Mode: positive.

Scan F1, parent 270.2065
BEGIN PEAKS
170.118,100 C9H16NO2+;
252.196,39 C15H26NO2+ (loss of H2O);
152.107,20 C9H14NO+;
124.112,14 C8H14N+;
100.112,13 C6H14N+;
270.207,11 precursor;
163.075,9;
253.145,8;
83.086,7 C6H11+;
105.033,4 C7H5O+;
107.086,4;
207.138,3;
103.039,3;
140.068,2;
224.202,2;
98.097,2
END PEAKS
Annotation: Likely formula C15H27NO3 ([M+H]+, ion C15H28NO3+). Eluted at 219 s.

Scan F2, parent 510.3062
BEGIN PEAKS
223.133,100 C13H19O3+;
135.080,56 C9H11O+;
267.159,41 C15H23O4+;
89.060,15;
133.086,14;
311.185,14 C17H27O5+;
179.106,13 C11H15O2+;
161.096,9 C11H13O+;
205.122,2;
107.049,2
END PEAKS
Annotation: Likely formula C27H40O8 ([M+NH4]+, ion C27H44NO8+). Likely class: Benzene and substituted derivatives. Eluted at 235 s.
Possible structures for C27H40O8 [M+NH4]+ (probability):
- CC(C)(c1ccc(OCCOCCOCCO)cc1)c1ccc(OCCOCCOCCO)cc1 (25%)
- CC(C)(c1ccc(OCCOCCO)cc1)c1ccc(OCCOCCOCCOCCO)cc1 (in silico) (8%)
- CCC(c1ccc(OCCOCCOCCO)cc1)c1ccc(OCCOCCOCCO)cc1 (4%)
- not listed (63%)

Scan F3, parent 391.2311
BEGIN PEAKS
177.088,100 C7H9N6+;
207.099,67 C8H11N6O+;
283.151,26;
149.023,18;
253.141,4;
301.161,3 C11H21N6O4+ (loss of C4H10O2)
END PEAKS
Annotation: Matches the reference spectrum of Hexa(methoxymethyl)melamine. Formula C15H30N6O6, ion [M+H]+, structure COCN(COC)c1nc(N(COC)COC)nc(N(COC)COC)n1. Belongs to Organic nitrogen compounds > Organonitrogen compounds. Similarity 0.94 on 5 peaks. Eluted at 208 s.

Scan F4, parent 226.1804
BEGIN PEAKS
226.180,100 precursor;
180.175,67 C12H22N+ (loss of CH2O2);
163.148,32 C12H19+ (loss of CH5NO2);
83.086,19 C6H11+;
81.070,19 C6H9+;
162.007,18;
95.086,17 C7H11+;
84.960,14;
107.086,14 C8H11+;
121.101,14 C9H13+;
97.101,12 C7H13+;
181.159,11 C12H21O+ (loss of CH3NO);
198.185,9 C12H24NO+ (loss of CO);
143.997,9;
208.169,8 C13H22NO+ (loss of H2O);
173.133,8 C13H17+ (loss of 2 H2O + NH3);
93.070,8 C7H9+;
124.112,7 C8H14N+;
111.080,6 C7H11O+;
161.970,5;
114.091,5 C6H12NO+;
138.128,5 C9H16N+ (loss of C4H8O2);
97.065,5 C6H9O+;
100.076,5 C5H10NO+;
79.054,4 C6H7+;
117.980,4;
135.117,4 C10H15+ (loss of C3H9NO2);
109.101,4 C8H13+;
110.097,4 C7H12N+;
114.956,4;
190.159,3 C13H20N+ (loss of 2 H2O);
131.086,3 C10H11+ (loss of C3H13NO2);
102.970,3;
86.060,3 C4H8NO+;
125.096,3 C8H13O+;
96.081,3 C6H10N+
END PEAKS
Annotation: Composition C13H24NO2+; not identified further. Eluted at 216 s.

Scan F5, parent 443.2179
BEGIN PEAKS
443.217,100 precursor;
165.055,42 C9H9O3+;
277.155,16 C15H21N2O3+;
111.092,7 C6H11N2+;
161.060,3 C10H9O2+;
195.065,3 C10H11O4+;
191.070,3 C11H11O3+;
222.112,2 C12H16NO3+;
208.097,2 C11H14NO3+;
262.131,2;
133.064,2 C9H9O+;
97.076,2 C5H9N2+;
90.977,1;
276.146,1;
278.162,1;
107.049,1;
307.162,1
END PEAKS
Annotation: Composition C24H31N2O6+; not identified further. Likely class: Benzodioxoles. Eluted at 221 s.

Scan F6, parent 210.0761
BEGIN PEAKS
150.055,100 C8H8NO2+ (loss of C2H4O2);
140.034,98 C6H6NO3+ (loss of C4H6O);
178.050,91 C9H8NO3+ (loss of CH4O);
96.044,78 C5H6NO+;
94.029,78 C5H4NO+;
122.060,70 C7H8NO+ (loss of C3H4O3);
83.013,42 C4H3O2+;
112.039,26 C5H6NO2+ (loss of C5H6O2);
129.055,19 C6H9O3+ (loss of C4H3NO);
133.050,12 C5H9O4+ (loss of C5H3N);
210.076,10 precursor;
182.081,9 C9H12NO3+ (loss of CO);
122.024,7 C6H4NO2+ (loss of C4H8O2);
94.065,6 C6H8N+;
115.039,6 C5H7O3+ (loss of C5H5NO);
192.102,3;
132.045,3;
138.055,3;
151.038,2;
99.044,2;
121.029,2;
87.044,2;
192.065,2;
168.066,2;
154.086,2;
95.049,2
END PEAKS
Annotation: Likely formula C10H11NO4 ([M+H]+, ion C10H12NO4+). Eluted at 156 s.

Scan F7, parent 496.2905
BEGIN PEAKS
197.096,100 C14H13O+;
89.060,60 C4H9O2+;
133.086,44 C6H13O3+;
241.122,39 C16H17O2+;
169.101,15 C13H13+;
177.112,13 C8H17O4+;
479.264,12 C26H39O8+ (loss of NH3);
179.085,12 C14H11+;
285.148,11;
223.112,8 C16H15O+;
195.080,6 C14H11O+;
87.044,5 C4H7O2+;
167.085,4 C13H11+;
182.072,3;
169.065,3;
141.070,3;
225.128,3;
153.070,2
END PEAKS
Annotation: Composition C26H42NO8+; not identified further. Eluted at 248 s.

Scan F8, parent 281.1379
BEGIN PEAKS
135.080,100 C9H11O+;
107.086,49 C8H11+;
85.028,10 C4H5O2+;
83.049,10 C5H7O+;
111.044,9 C6H7O2+;
129.054,8 C6H9O3+;
147.065,7 C6H11O4+;
119.085,6 C9H11+;
91.039,6 C3H7O3+;
81.034,4 C5H5O+;
82.945,3;
99.044,3;
91.054,2
END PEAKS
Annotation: Composition C15H21O5+; not identified further. Eluted at 267 s.
Possible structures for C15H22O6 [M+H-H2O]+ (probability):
- Cc1ccc(C2OC(CO)C(O)C(C(O)CO)O2)cc1C (9%)
- Cc1ccc(C2OCC(O)C(C(O)C(O)CO)O2)c(C)c1 (5%)
- not listed (86%)

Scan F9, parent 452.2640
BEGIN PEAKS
197.096,100 C14H13O+;
89.060,57;
241.122,35 C16H17O2+;
133.086,33;
435.237,19 C24H35O7+ (loss of NH3);
169.101,12 C13H13+;
179.085,11 C14H11+;
177.112,9;
285.149,8;
223.112,7 C16H15O+;
195.081,7 C14H11O+;
167.086,4;
169.065,3;
87.044,3;
182.072,3;
347.185,2;
141.070,2
END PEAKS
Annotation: Likely formula C24H34O7 ([M+NH4]+, ion C24H38NO7+). Likely class: Phenol ethers. Eluted at 248 s.
Possible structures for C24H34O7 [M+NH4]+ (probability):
- OCCOCCOCCOCCOCCOCCOc1ccc(-c2ccccc2)cc1 (15%)
- OCCOCCOCCOCCOCCOCCOc1ccccc1-c1ccccc1 (in silico) (5%)
- not listed (80%)

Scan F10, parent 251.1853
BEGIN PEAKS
117.091,100 C6H13O2+;
193.084,13;
251.185,13 precursor;
175.132,9 C9H19O3+ (loss of C3H8O2);
132.027,6;
99.081,5 C6H11O+;
115.075,5 C6H11O2+;
135.102,5 C6H15O3+
END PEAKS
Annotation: Likely formula C12H26O5 ([M+H]+, ion C12H27O5+). Likely class: Organooxygen compounds. Eluted at 159 s.
Possible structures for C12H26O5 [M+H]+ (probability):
- CC(O)COCC(C)OC(C)COCC(C)O (29%)
- Tetrapropylene glycol, CC(O)COC(C)COC(C)COC(C)CO (18%)
- CC(O)COC(C)COCC(C)OCC(C)O (17%)
- 1-[2-[2-(2-hydroxypropoxy)propoxy]propoxy]propan-2-ol, CC(O)COCC(C)OCC(C)OCC(C)O (9%)
- 3-[3-[3-(3-hydroxypropoxy)propoxy]propoxy]propan-1-ol, OCCCOCCCOCCCOCCCO (9%)
- not listed (18%)

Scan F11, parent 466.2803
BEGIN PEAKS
223.133,100 C13H19O3+;
135.080,58 C9H11O+;
179.106,41 C11H15O2+;
267.158,20 C15H23O4+;
393.086,9;
337.024,7;
89.060,5;
133.086,5;
161.096,4 C11H13O+;
107.049,3;
449.149,2
END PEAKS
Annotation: Likely formula C25H36O7 ([M+NH4]+, ion C25H40NO7+). Eluted at 234 s.
Possible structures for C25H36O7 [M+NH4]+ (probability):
- CC(C)(c1ccc(OCCOCCO)cc1)c1ccc(OCCOCCOCCO)cc1 (in silico) (21%)
- not listed (79%)

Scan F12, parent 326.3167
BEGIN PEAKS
210.222,100 C14H28N+;
326.316,64 precursor;
100.076,31 C5H10NO+;
309.290,12 C19H37N2O+ (loss of NH3);
171.149,12 C9H19N2O+;
238.217,9 C15H28NO+ (loss of C4H12N2);
110.096,3;
169.133,2;
308.305,2
END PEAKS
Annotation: Likely formula C19H39N3O ([M+H]+, ion C19H40N3O+). Eluted at 189 s.
Possible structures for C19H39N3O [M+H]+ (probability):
- CCCCCCCCCC1CC(O)=NCCCNCCCCN1 (in silico) (18%)
- not listed (82%)

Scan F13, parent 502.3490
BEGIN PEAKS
100.112,100 C6H14N+;
343.223,25 C17H31N2O5+;
198.112,12 C10H16NO3+;
88.076,6 C4H10NO+;
357.238,4;
170.118,4;
156.138,3;
315.227,3
END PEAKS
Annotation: Likely formula C25H47N3O7 ([M+H]+, ion C25H48N3O7+). Eluted at 219 s.

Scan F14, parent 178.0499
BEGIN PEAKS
178.050,100 precursor;
119.049,93 C8H7O+ (loss of CHNO2);
140.034,86 C6H6NO3+ (loss of C3H2);
122.060,56 C7H8NO+ (loss of C2O2);
91.054,23 C7H7+ (loss of C2HNO3);
112.039,23 C5H6NO2+ (loss of C4H2O);
88.022,17;
150.055,10 C8H8NO2+ (loss of CO);
131.974,10;
83.013,8 C4H3O2+ (loss of C5H5NO);
121.029,6 C7H5O2+ (loss of C2H3NO);
115.980,5;
133.065,4;
128.983,3;
94.065,3
END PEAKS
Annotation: Composition C9H8NO3+; not identified further. Eluted at 157 s.

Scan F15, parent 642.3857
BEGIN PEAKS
311.185,100 C17H27O5+;
89.060,94 C4H9O2+;
267.159,80 C15H23O4+;
161.096,62 C11H13O+;
133.086,62 C6H13O3+;
135.080,58 C9H11O+;
355.212,55 C19H31O6+;
205.122,30 C13H17O2+;
223.133,28 C13H19O3+;
399.239,19 C21H35O7+;
121.065,14 C8H9O+;
87.044,11 C4H7O2+;
249.149,9 C15H21O3+;
177.112,9 C8H17O4+;
187.111,8 C13H15O+;
133.065,8 C9H9O+;
163.111,5 C11H15O+;
207.138,5 C13H19O2+;
179.106,4 C11H15O2+;
625.360,4;
131.070,3;
159.081,3;
432.275,3;
165.091,3;
405.282,2;
107.049,2;
341.020,2;
162.000,2;
97.064,2;
119.050,2;
390.429,2;
102.138,2;
80.054,2
END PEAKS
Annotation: Likely formula C33H52O11 ([M+NH4]+, ion C33H56NO11+). Eluted at 238 s.
Possible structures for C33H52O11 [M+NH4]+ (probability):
- CC(C)(c1ccc(OCCOCCOCCOCCO)cc1)c1ccc(OCCOCCOCCOCCOCCO)cc1 (in silico) (19%)
- not listed (81%)

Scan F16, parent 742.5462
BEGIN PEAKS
130.086,100 C6H12NO2+;
724.535,41 C41H74NO9+ (loss of H2O);
84.081,28 C5H10N+;
742.544,10 precursor;
128.071,8 C6H10NO2+;
107.086,7 C8H11+;
81.070,6 C6H9+;
139.112,5 C9H15O+;
121.101,4 C9H13+;
171.102,4;
93.070,4;
109.101,4;
133.101,3;
153.091,3;
95.085,3;
135.117,3;
177.164,3;
161.133,2;
139.075,2
END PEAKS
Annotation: Ion C41H76NO10+; neutral C41H75NO10, RDBE 5; structure open. Eluted at 250 s.

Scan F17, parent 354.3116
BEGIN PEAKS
210.221,100 C14H28N+;
354.311,98 precursor;
100.076,43 C5H10NO+;
336.301,10 C20H38N3O+ (loss of H2O);
326.316,10 C19H40N3O+ (loss of CO);
171.149,10 C9H19N2O+;
199.144,5 C10H19N2O2+;
279.727,3;
110.096,3;
84.081,3;
169.135,2;
255.243,2
END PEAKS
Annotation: Best ion formula, uncertain: C20H40N3O2+. Eluted at 211 s.

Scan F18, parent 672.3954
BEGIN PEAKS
197.096,100 C14H13O+;
89.060,92 C4H9O2+;
133.086,57 C6H13O3+;
241.122,36 C16H17O2+;
169.101,18 C13H13+;
87.044,16 C4H7O2+;
177.112,15 C8H17O4+;
179.086,13 C14H11+;
223.112,13 C16H15O+;
195.080,10 C14H11O+;
285.149,9 C18H21O3+;
167.086,8 C13H11+;
169.065,5 C12H9O+;
131.070,5 C6H11O3+;
182.072,4;
655.369,4;
141.070,3;
194.072,3;
225.127,3;
243.138,3;
178.078,3;
195.117,3;
269.155,2;
267.138,2;
221.139,2
END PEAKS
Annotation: Likely formula C34H54O12 ([M+NH4]+, ion C34H58NO12+). Likely class: Phenol ethers. Eluted at 249 s.
Possible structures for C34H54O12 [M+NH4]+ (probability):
- OCCOCCOCCOCCOCCOCCOCCOCCOCCOCCOCCOc1ccccc1-c1ccccc1 (in silico) (5%)
- OCCOCCOCCOCCOCCOCCOCCOCCOCCOCCOCCOc1ccc(-c2ccccc2)cc1 (in silico) (5%)
- not listed (90%)

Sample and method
Species: Tunicata
Mass spectrometer: Q Exactive
Preparation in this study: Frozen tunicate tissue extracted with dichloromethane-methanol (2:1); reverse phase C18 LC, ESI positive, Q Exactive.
Study design: Didemnid tunicates were collected around Algoa Bay, extracted for untargeted LC-MS/MS. The data were used for feature-based molecular networking and GNPS ion identity networking to explore natural products across tunicate species and sites.
Run details: extract: dichloromethane-methanol (2:1); material: tunicate tissue; method: C18 reverse phase, ESI positive, Q Exactive
Study: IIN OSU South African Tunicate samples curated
